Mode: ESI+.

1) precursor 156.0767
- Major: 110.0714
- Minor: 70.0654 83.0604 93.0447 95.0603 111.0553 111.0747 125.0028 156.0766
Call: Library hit: histidine; C6H9N3O2; [M+H]+; NC(Cc1cnc[nH]1)C(=O)O. Eluted at 0.3 min.
Annotated peaks: m/z 83.0604 C4H7N2+ (piece *Cc1cnc[nH]1); m/z 93.0447 C5H5N2+ loss of CH5NO2; m/z 95.0603 C5H7N2+ loss of CH3NO2; m/z 110.0714 C5H8N3+ histidine immonium; m/z 156.0766 precursor

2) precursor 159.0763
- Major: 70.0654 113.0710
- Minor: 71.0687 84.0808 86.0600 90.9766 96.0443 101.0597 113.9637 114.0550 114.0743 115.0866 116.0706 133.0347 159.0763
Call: The ion is C6H11N2O3+. Estimated probability 1.00. Eluted at 0.3 min.
Annotated peaks: m/z 70.0654 C4H8N+ loss of C2H3NO3; m/z 86.0600 C4H8NO+ loss of C2H3NO2; m/z 113.0710 C5H9N2O+ loss of CH2O2; m/z 114.0550 C5H8NO2+ loss of CH3NO; m/z 115.0866 C5H11N2O+ loss of CO2; m/z 159.0763 precursor

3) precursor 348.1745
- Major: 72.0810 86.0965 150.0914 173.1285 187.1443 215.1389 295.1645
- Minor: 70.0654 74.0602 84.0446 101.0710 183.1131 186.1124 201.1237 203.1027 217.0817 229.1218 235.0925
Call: Ion C14H26N3O7+, likely [M+H]+ of C14H25N3O7; structure open. Estimated probability 0.98. Eluted at 0.6 min.
Annotated peaks: m/z 70.0654 C4H8N+; m/z 72.0810 C4H10N+; m/z 74.0602 C3H8NO+; m/z 84.0446 C4H6NO+; m/z 86.0965 C5H12N+; m/z 101.0710 C4H9N2O+; m/z 150.0914 C9H12NO+; m/z 173.1285 C8H17N2O2+; m/z 183.1131 C9H15N2O2+; m/z 186.1124 C9H16NO3+; m/z 187.1443 C9H19N2O2+; m/z 201.1237 C9H17N2O3+; m/z 203.1027 C8H15N2O4+; m/z 215.1389 C10H19N2O3+; m/z 217.0817 C8H13N2O5+; m/z 229.1218 C13H15N3O+•; m/z 235.0925 C8H15N2O6+

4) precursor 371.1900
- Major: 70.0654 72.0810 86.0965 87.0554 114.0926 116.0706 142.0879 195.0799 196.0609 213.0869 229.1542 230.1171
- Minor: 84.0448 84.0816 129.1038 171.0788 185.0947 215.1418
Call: Ion C16H27N4O6+, likely [M+H]+ of C16H26N4O6; structure open. Estimated probability 0.99. Eluted at 1.6 min.
Chance of each structure for C16H26N4O6 [M+H]+: CC(=O)NC(C(=O)NC(CC(N)=O)C(=O)N1CCCC1C(=O)O)C(C)C (in silico) 10%; none of these 90%
Annotated peaks: m/z 70.0654 C4H8N+; m/z 72.0810 C4H10N+; m/z 84.0448 C4H6NO+; m/z 84.0816 C5H10N+; m/z 86.0965 C5H12N+; m/z 87.0554 C3H7N2O+; m/z 116.0706 C5H10NO2+; m/z 171.0788 C10H9N3+•; m/z 185.0947 C11H11N3+•; m/z 195.0799 C14H11O+; m/z 196.0609 C9H10NO4+; m/z 213.0869 C9H13N2O4+; m/z 215.1418 C13H17N3+•; m/z 229.1542 C11H21N2O3+; m/z 230.1171 C14H16NO2+

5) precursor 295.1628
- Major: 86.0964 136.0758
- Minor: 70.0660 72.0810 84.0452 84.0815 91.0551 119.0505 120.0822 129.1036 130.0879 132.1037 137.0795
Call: H-Tyr-Ile-OH, CCC(C)C(NC(=O)C(N)Cc1ccc(O)cc1)C(=O)O or a close isomer (C15H22N2O4, [M+H]+). Estimated probability 0.93. Eluted at 1.8 min.
Chance of each structure for C15H22N2O4 [M+H]+: H-Tyr-Ile-OH, CCC(C)C(NC(=O)C(N)Cc1ccc(O)cc1)C(=O)O 16%; H-Tyr-Leu-OH, CC(C)CC(NC(=O)C(N)Cc1ccc(O)cc1)C(=O)O 9%; none of these 75%
Annotated peaks: m/z 70.0660 C4H8N+; m/z 72.0810 C4H10N+; m/z 84.0815 C5H10N+; m/z 86.0964 C5H12N+; m/z 136.0758 C8H10NO+

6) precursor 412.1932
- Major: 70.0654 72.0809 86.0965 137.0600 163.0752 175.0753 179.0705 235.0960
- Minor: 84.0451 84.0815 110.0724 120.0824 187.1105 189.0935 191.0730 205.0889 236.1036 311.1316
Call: The ion is C20H30NO8+. Estimated probability 0.98. Eluted at 2.1 min.
Annotated peaks: m/z 137.0600 C8H9O2+; m/z 163.0752 C10H11O2+; m/z 175.0753 C11H11O2+; m/z 179.0705 C10H11O3+; m/z 191.0730 C14H9N+•; m/z 205.0889 C15H11N+•; m/z 235.0960 C13H15O4+; m/z 236.1036 C13H16O4+•

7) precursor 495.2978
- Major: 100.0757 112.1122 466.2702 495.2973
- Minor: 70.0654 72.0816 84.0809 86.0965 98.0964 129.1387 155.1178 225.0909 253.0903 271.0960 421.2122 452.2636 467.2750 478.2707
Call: Ion C28H39N4O4+, likely [M+H]+ of C28H38N4O4; structure open. Estimated probability 0.93. Eluted at 2.2 min.
Chance of each structure for C28H38N4O4 [M+H]+: O=C1CC2NCCCNCCCCN(CCCN1)C(=O)CCc1ccc(O)c(c1)Oc1ccc2cc1 (in silico) 17%; O=C1CC2NCCCNCCCCN(CCCN1)C(=O)C(Cc1ccc(O)cc1)c1cc2ccc1O (in silico) 3%; none of these 80%
Annotated peaks: m/z 70.0654 C4H8N+; m/z 72.0816 C4H10N+; m/z 84.0809 C5H10N+; m/z 86.0965 C5H12N+; m/z 98.0964 C6H12N+; m/z 100.0757 C5H10NO+; m/z 112.1122 C7H14N+; m/z 129.1387 C7H17N2+; m/z 155.1178 C8H15N2O+; m/z 225.0909 C15H13O2+; m/z 271.0960 C16H15O4+; m/z 421.2122 C25H29N2O4+ loss of C3H10N2; m/z 466.2702 C27H36N3O4+ loss of CH3N; m/z 478.2707 C28H36N3O4+ loss of NH3; m/z 495.2973 precursor

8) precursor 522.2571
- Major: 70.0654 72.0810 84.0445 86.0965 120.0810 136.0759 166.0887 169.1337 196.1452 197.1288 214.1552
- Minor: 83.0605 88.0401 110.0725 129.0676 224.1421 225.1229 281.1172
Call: Ion C24H36N5O8+, likely [M+H]+ of C24H35N5O8; structure open. Estimated probability 0.93. Eluted at 2.6 min.
Chance of each structure for C24H35N5O8 [M+H]+: CC(C)CC(NC(=O)C(N)CCC(N)=O)C(=O)NC(CC(=O)O)C(=O)NC(Cc1ccccc1)C(=O)O (in silico) 15%; CCC(C)C(NC(=O)C(N)CCC(N)=O)C(=O)NC(CC(=O)O)C(=O)NC(Cc1ccccc1)C(=O)O (in silico) 5%; none of these 80%
Annotated peaks: m/z 70.0654 C4H8N+; m/z 72.0810 C4H10N+; m/z 83.0605 C4H7N2+; m/z 84.0445 C4H6NO+; m/z 86.0965 C5H12N+; m/z 88.0401 C3H6NO2+; m/z 120.0810 C8H10N+; m/z 136.0759 C8H10NO+; m/z 169.1337 C9H17N2O+; m/z 196.1452 C10H18N3O+; m/z 197.1288 C10H17N2O2+; m/z 214.1552 C10H20N3O2+; m/z 225.1229 C11H17N2O3+; m/z 281.1172 C18H17O3+

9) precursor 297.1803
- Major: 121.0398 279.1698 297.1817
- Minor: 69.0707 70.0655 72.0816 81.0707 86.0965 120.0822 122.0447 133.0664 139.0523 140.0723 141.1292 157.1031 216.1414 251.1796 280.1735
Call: The ion is C15H25N2O4+. Estimated probability 0.96. Eluted at 2.6 min.
Annotated peaks: m/z 69.0707 C5H9+; m/z 70.0655 C4H8N+; m/z 72.0816 C4H10N+; m/z 81.0707 C6H9+; m/z 86.0965 C5H12N+; m/z 121.0398 C6H5N2O+; m/z 279.1698 C15H23N2O3+ loss of H2O; m/z 297.1817 precursor

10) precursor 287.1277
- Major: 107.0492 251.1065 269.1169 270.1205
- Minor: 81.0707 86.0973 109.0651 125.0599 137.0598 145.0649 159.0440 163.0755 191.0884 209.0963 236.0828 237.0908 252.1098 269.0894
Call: Ion C17H19O4+, likely [M+H]+ of C17H18O4; structure open. Estimated probability 0.89. Eluted at 2.7 min.
Annotated peaks: m/z 107.0492 C7H7O+; m/z 109.0651 C7H9O+; m/z 125.0599 C7H9O2+; m/z 137.0598 C8H9O2+; m/z 145.0649 C10H9O+; m/z 159.0440 C10H7O2+; m/z 163.0755 C10H11O2+; m/z 209.0963 C15H13O+ loss of C2H6O3; m/z 237.0908 C16H13O2+ loss of CH6O2; m/z 251.1065 C17H15O2+ loss of 2 H2O; m/z 269.1169 C17H17O3+ loss of H2O

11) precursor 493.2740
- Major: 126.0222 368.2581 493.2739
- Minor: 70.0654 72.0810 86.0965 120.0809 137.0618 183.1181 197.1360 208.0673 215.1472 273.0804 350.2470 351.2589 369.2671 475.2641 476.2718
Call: Best formula C24H37FN6O2S as [M+H]+; not identified further. Eluted at 2.9 min.
Annotated peaks: m/z 70.0654 C4H8N+; m/z 72.0810 C4H10N+; m/z 86.0965 C5H12N+; m/z 120.0809 C8H10N+; m/z 183.1181 C11H16FO+; m/z 197.1360 C12H21S+; m/z 208.0673 C5H11FN5OS+; m/z 215.1472 C12H23OS+; m/z 475.2641 C24H36FN6OS+ loss of H2O; m/z 476.2718 C24H37FN6OS+•; m/z 493.2739 precursor

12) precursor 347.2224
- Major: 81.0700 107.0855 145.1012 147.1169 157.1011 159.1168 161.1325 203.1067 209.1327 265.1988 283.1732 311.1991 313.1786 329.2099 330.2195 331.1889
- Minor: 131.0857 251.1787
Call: The ion is C21H31O4+. Estimated probability 0.99. Eluted at 2.9 min.
Annotated peaks: m/z 81.0700 C6H9+; m/z 107.0855 C8H11+; m/z 131.0857 C10H11+; m/z 145.1012 C11H13+; m/z 147.1169 C11H15+; m/z 157.1011 C12H13+; m/z 159.1168 C12H15+; m/z 161.1325 C12H17+; m/z 203.1067 C13H15O2+; m/z 251.1787 C19H23+ loss of C2H8O4; m/z 311.1991 C21H27O2+ loss of 2 H2O; m/z 313.1786 C20H25O3+ loss of CH6O; m/z 329.2099 C21H29O3+ loss of H2O; m/z 330.2195 C21H30O3+•; m/z 331.1889 C20H27O4+ loss of CH4

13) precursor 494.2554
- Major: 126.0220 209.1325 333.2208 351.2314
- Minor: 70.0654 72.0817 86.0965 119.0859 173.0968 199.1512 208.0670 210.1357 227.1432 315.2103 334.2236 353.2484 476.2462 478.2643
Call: The ion is C26H40NO6S+. Estimated probability 0.97. Eluted at 3.0 min.
Annotated peaks: m/z 70.0654 C4H8N+; m/z 72.0817 C4H10N+; m/z 86.0965 C5H12N+; m/z 119.0859 C9H11+; m/z 126.0220 C2H8NO3S+; m/z 173.0968 C12H13O+; m/z 199.1512 C12H23S+; m/z 209.1325 C16H17+; m/z 227.1432 C16H19O+; m/z 315.2103 C24H27+; m/z 333.2208 C24H29O+; m/z 351.2314 C24H31O2+; m/z 353.2484 C24H33O2+; m/z 476.2462 C26H38NO5S+ loss of H2O

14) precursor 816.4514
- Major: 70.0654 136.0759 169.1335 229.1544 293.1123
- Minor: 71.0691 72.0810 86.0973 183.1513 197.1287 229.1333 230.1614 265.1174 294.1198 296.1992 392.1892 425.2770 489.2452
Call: Ion C40H62N7O11+, likely [M+H]+ of C40H61N7O11; structure open. Estimated probability 0.91. Eluted at 3.0 min.
Annotated peaks: m/z 70.0654 C4H8N+; m/z 72.0810 C4H10N+; m/z 86.0973 C5H12N+; m/z 136.0759 C8H10NO+; m/z 169.1335 C9H17N2O+; m/z 197.1287 C10H17N2O2+; m/z 229.1333 C14H17N2O+; m/z 229.1544 C11H21N2O3+; m/z 230.1614 C9H20N5O2+; m/z 265.1174 C13H17N2O4+; m/z 293.1123 C14H17N2O5+

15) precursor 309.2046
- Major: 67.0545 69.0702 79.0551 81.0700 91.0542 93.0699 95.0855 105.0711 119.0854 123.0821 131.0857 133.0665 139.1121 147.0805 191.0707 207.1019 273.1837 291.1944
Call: The ion is C18H29O4+. Estimated probability 1.00. Eluted at 3.1 min.
Annotated peaks: m/z 67.0545 C5H7+; m/z 69.0702 C5H9+; m/z 79.0551 C6H7+; m/z 81.0700 C6H9+; m/z 91.0542 C7H7+; m/z 93.0699 C7H9+; m/z 95.0855 C7H11+; m/z 119.0854 C9H11+; m/z 131.0857 C10H11+; m/z 139.1121 C9H15O+; m/z 147.0805 C10H11O+; m/z 207.1019 C12H15O3+; m/z 273.1837 C18H25O2+ loss of 2 H2O; m/z 291.1944 C18H27O3+ loss of H2O

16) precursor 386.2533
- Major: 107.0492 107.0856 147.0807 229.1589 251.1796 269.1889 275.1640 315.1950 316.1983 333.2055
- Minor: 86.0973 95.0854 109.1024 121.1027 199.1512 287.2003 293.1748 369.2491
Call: Ion C20H36NO6+, likely [M+NH4]+ of C20H32O6; structure open. Class: Prenol lipids. Estimated probability 0.97. Eluted at 3.2 min.
Annotated peaks: m/z 95.0854 C7H11+; m/z 107.0492 C7H7O+; m/z 107.0856 C8H11+; m/z 147.0807 C10H11O+; m/z 251.1796 C19H23+; m/z 269.1889 C19H25O+; m/z 275.1640 C17H23O3+; m/z 287.2003 C19H27O2+ loss of CH9NO4; m/z 293.1748 C17H25O4+ loss of C3H11NO2; m/z 315.1950 C20H27O3+ loss of H9NO3; m/z 333.2055 C20H29O4+ loss of 2 H2O + NH3; m/z 369.2491 C20H35NO5+•

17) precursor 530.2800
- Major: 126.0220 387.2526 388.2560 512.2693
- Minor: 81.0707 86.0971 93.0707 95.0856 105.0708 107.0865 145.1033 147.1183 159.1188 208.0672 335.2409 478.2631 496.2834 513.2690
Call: Ion formula probably C26H44NO8S+. Estimated probability 0.88. Eluted at 3.5 min.
Annotated peaks: m/z 81.0707 C6H9+; m/z 86.0971 C5H12N+; m/z 93.0707 C7H9+; m/z 95.0856 C7H11+; m/z 105.0708 C8H9+; m/z 107.0865 C8H11+; m/z 126.0220 C2H8NO3S+; m/z 335.2409 C21H35OS+; m/z 387.2526 C24H35O4+; m/z 512.2693 C26H42NO7S+ loss of H2O

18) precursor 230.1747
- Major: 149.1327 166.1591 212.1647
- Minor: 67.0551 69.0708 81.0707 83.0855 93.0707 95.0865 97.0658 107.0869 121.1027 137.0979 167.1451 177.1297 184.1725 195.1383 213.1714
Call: Ion C12H24NO3+, likely [M+H]+ of C12H23NO3; structure open. Estimated probability 0.96. Eluted at 3.5 min.
Chance of each structure for C12H23NO3 [M+H]+: 12-amino-12-oxododecanoic acid, NC(=O)CCCCCCCCCCC(=O)O (in silico) 21%; none of these 79%
Annotated peaks: m/z 67.0551 C5H7+; m/z 69.0708 C5H9+; m/z 81.0707 C6H9+; m/z 83.0855 C6H11+; m/z 93.0707 C7H9+; m/z 95.0865 C7H11+; m/z 97.0658 C6H9O+; m/z 149.1327 C11H17+ loss of CH7NO3; m/z 166.1591 C11H20N+ loss of CH2O2 + H2O; m/z 195.1383 C12H19O2+ loss of H2O + NH3; m/z 212.1647 C12H22NO2+ loss of H2O

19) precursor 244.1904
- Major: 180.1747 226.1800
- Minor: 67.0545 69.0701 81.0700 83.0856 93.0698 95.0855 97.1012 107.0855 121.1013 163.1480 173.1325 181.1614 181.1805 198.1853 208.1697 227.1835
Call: Ion C13H26NO3+, likely [M+H]+ of C13H25NO3; structure open. Class: Fatty Acyls. Estimated probability 0.98. Eluted at 3.8 min.
Chance of each structure for C13H25NO3 [M+H]+: 13-amino-13-oxotridecanoic acid, NC(=O)CCCCCCCCCCCC(=O)O (in silico) 21%; none of these 79%
Annotated peaks: m/z 81.0700 C6H9+; m/z 83.0856 C6H11+; m/z 95.0855 C7H11+; m/z 97.1012 C7H13+; m/z 107.0855 C8H11+; m/z 121.1013 C9H13+; m/z 163.1480 C12H19+ loss of CH7NO3; m/z 173.1325 C13H17+ loss of H9NO3; m/z 180.1747 C12H22N+ loss of CH2O2 + H2O; m/z 198.1853 C12H24NO+ loss of CH2O2; m/z 208.1697 C13H22NO+ loss of 2 H2O; m/z 226.1800 C13H24NO2+ loss of H2O

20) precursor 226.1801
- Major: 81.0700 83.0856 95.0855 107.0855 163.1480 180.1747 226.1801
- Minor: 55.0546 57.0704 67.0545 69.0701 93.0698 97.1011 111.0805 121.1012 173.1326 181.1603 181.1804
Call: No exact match. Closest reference: FA 13:1;O2 ([M+H-H2O]+ 227.1642), shifted by -0.9840 (+HN -O). Ion formula C13H24NO2+. Reads as O replaced by NH (such as acid to amide). The scaffold is a hypothesis. May be an in-source fragment of scan 19. Eluted at 3.8 min.
Annotated peaks: m/z 55.0546 C4H7+; m/z 57.0704 C4H9+; m/z 67.0545 C5H7+; m/z 69.0701 C5H9+; m/z 81.0700 C6H9+; m/z 83.0856 C6H11+; m/z 93.0698 C7H9+; m/z 95.0855 C7H11+; m/z 97.1011 C7H13+; m/z 107.0855 C8H11+; m/z 111.0805 C7H11O+; m/z 121.1012 C9H13+; m/z 163.1480 C12H19+ loss of CH5NO2; m/z 180.1747 C12H22N+ loss of CH2O2; m/z 226.1801 precursor

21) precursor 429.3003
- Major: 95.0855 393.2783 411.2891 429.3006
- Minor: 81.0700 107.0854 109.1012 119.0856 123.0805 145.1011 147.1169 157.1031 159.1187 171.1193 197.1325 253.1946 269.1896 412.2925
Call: Level 3: related to the [M+H-2H2O]+ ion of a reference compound, CC(CCCC(CO)C(=O)O)C1CCC2C3C(O)CC4CC(O)CCC4(C)C3CC(O)C12C, with -H2 (-2.0157 Da). Ion formula C27H41O4+. The formula is firmer than the structure. Eluted at 3.8 min.
Annotated peaks: m/z 95.0855 C7H11+; m/z 107.0854 C8H11+; m/z 109.1012 C8H13+; m/z 119.0856 C9H11+; m/z 145.1011 C11H13+; m/z 147.1169 C11H15+; m/z 197.1325 C15H17+; m/z 253.1946 C19H25+; m/z 393.2783 C27H37O2+ loss of 2 H2O; m/z 411.2891 C27H39O3+ loss of H2O; m/z 429.3006 precursor

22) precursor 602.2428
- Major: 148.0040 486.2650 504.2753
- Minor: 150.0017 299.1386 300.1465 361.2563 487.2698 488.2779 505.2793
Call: [M+Na]+ of C26H45NO9S2; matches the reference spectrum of CC(CCC(=O)NCCS(=O)(=O)O)C1CCC2C3CCC4CC(OS(=O)(=O)O)CCC4(C)C3CC(O)C12C. The spectrum does not separate it from CC(CCC(=O)NCCS(=O)(=O)O)C1CCC2C3C(O)CC4CC(OS(=O)(=O)O)CCC4(C)C3CCC12C. Eluted at 3.9 min.
Annotated peaks: m/z 504.2753 C26H43NNaO5S+ loss of H2O4S

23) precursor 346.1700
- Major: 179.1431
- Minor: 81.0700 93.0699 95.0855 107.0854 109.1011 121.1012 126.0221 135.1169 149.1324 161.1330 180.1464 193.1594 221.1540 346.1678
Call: The ion is C16H28NO5S+. Estimated probability 0.92. Eluted at 4.2 min.
Annotated peaks: m/z 126.0221 C2H8NO3S+; m/z 179.1431 C12H19O+; m/z 346.1678 precursor

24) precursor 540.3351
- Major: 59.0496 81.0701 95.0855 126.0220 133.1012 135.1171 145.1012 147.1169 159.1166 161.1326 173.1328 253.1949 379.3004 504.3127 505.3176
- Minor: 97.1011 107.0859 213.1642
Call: The ion is C29H50NO6S+. Estimated probability 0.99. Eluted at 4.2 min.
Chance of each structure for C29H51NO7S [M+H-H2O]+: CC(CCCC(C)C1CCC2C3C(O)CC4CC(O)CCC4(C)C3CC(O)C12C)C(=O)NCCS(=O)(=O)O 13%; none of these 87%
Annotated peaks: m/z 59.0496 C3H7O+; m/z 81.0701 C6H9+; m/z 95.0855 C7H11+; m/z 97.1011 C7H13+; m/z 107.0859 C8H11+; m/z 126.0220 C2H8NO3S+; m/z 133.1012 C10H13+; m/z 135.1171 C10H15+; m/z 145.1012 C11H13+; m/z 147.1169 C11H15+; m/z 159.1166 C12H15+; m/z 161.1326 C12H17+; m/z 173.1328 C13H17+; m/z 213.1642 C16H21+; m/z 253.1949 C19H25+; m/z 379.3004 C27H39O+; m/z 504.3127 C29H46NO4S+ loss of 2 H2O

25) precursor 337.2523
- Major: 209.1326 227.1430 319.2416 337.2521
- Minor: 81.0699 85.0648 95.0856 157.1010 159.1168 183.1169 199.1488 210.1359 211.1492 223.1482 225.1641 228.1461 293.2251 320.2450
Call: Ion formula probably C24H33O+. Estimated probability 0.84. Eluted at 4.4 min.
Annotated peaks: m/z 81.0699 C6H9+; m/z 85.0648 C5H9O+; m/z 95.0856 C7H11+; m/z 157.1010 C12H13+; m/z 159.1168 C12H15+; m/z 183.1169 C14H15+; m/z 199.1488 C15H19+; m/z 209.1326 C16H17+; m/z 211.1492 C16H19+; m/z 223.1482 C17H19+; m/z 225.1641 C17H21+; m/z 227.1430 C16H19O+; m/z 293.2251 C22H29+ loss of C2H4O; m/z 319.2416 C24H31+ loss of H2O; m/z 337.2521 precursor

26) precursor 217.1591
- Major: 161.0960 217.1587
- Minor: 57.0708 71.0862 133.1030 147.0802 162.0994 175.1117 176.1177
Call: The ion is C15H21O+. Estimated probability 1.00. Eluted at 4.6 min.
Annotated peaks: m/z 147.0802 C10H11O+ loss of C5H10; m/z 161.0960 C11H13O+ loss of C4H8; m/z 175.1117 C12H15O+ loss of C3H6; m/z 217.1587 precursor

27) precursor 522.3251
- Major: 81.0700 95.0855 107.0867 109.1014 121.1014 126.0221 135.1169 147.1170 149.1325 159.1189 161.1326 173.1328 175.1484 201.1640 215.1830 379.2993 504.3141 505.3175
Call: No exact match. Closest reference: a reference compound, CC(CCC(O)C(C)C(=O)O)C1CCC2C3C(O)CC4CC(O)CCC4(C)C3CCC12C ([M+H-2H2O]+ 415.3207), shifted by +107.0041 (+C2H5NO2S). That gives C29H48NO5S+. The scaffold is a hypothesis. Eluted at 4.7 min.
Annotated peaks: m/z 95.0855 C7H11+; m/z 109.1014 C8H13+; m/z 121.1014 C9H13+; m/z 135.1169 C10H15+; m/z 147.1170 C11H15+; m/z 149.1325 C11H17+; m/z 161.1326 C12H17+; m/z 173.1328 C13H17+; m/z 175.1484 C13H19+; m/z 201.1640 C15H21+; m/z 215.1830 C13H27S+; m/z 504.3141 C29H46NO4S+ loss of H2O

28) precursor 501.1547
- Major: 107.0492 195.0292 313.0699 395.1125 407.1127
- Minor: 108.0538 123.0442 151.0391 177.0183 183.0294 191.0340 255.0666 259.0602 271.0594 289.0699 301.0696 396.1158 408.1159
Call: Ion C29H25O8+, likely [M+H]+ of C29H24O8; structure open. Class: Diarylheptanoids. Estimated probability 0.96. Eluted at 4.7 min.
Chance of each structure for C29H24O8 [M+H]+: gericudranin D, O=C1c2c(O)c(Cc3ccc(O)cc3)c(O)c(Cc3ccc(O)cc3)c2OC(c2ccc(O)cc2)C1O 13%; none of these 87%
Annotated peaks: m/z 107.0492 C7H7O+; m/z 123.0442 C7H7O2+; m/z 151.0391 C8H7O3+; m/z 177.0183 C9H5O4+; m/z 183.0294 C8H7O5+; m/z 191.0340 C10H7O4+; m/z 195.0292 C9H7O5+; m/z 255.0666 C15H11O4+; m/z 259.0602 C14H11O5+; m/z 271.0594 C15H11O5+; m/z 289.0699 C15H13O6+; m/z 301.0696 C16H13O6+; m/z 313.0699 C17H13O6+; m/z 395.1125 C22H19O7+; m/z 407.1127 C23H19O7+ loss of C6H6O

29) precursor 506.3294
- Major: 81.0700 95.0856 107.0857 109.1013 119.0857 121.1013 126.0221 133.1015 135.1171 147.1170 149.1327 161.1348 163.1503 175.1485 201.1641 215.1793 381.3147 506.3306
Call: The ion is C29H48NO4S+. Class: Steroids and steroid derivatives. Estimated probability 0.98. Eluted at 4.8 min.
Annotated peaks: m/z 81.0700 C6H9+; m/z 95.0856 C7H11+; m/z 107.0857 C8H11+; m/z 109.1013 C8H13+; m/z 119.0857 C9H11+; m/z 121.1013 C9H13+; m/z 126.0221 C2H8NO3S+; m/z 133.1015 C10H13+; m/z 135.1171 C10H15+; m/z 147.1170 C11H15+; m/z 149.1327 C11H17+; m/z 175.1485 C13H19+; m/z 201.1641 C15H21+; m/z 215.1793 C16H23+; m/z 381.3147 C27H41O+; m/z 506.3306 precursor

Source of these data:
Organism or sample type: Mus musculus
Mass spectrometer: Q Exactive
Preparation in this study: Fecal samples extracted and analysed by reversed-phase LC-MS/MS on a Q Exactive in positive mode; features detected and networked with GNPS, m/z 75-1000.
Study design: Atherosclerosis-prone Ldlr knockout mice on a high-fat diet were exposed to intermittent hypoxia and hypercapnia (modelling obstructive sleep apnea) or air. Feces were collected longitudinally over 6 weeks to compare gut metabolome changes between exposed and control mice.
Sample metadata: time: age 13.5 weeks; material: feces; method: RPLC positive mode Q Exactive; health: obstructive sleep apnea model; medium: high-fat diet; treatment: intermittent hypoxia and hypercapnia; genotype: Ldlr knockout
Data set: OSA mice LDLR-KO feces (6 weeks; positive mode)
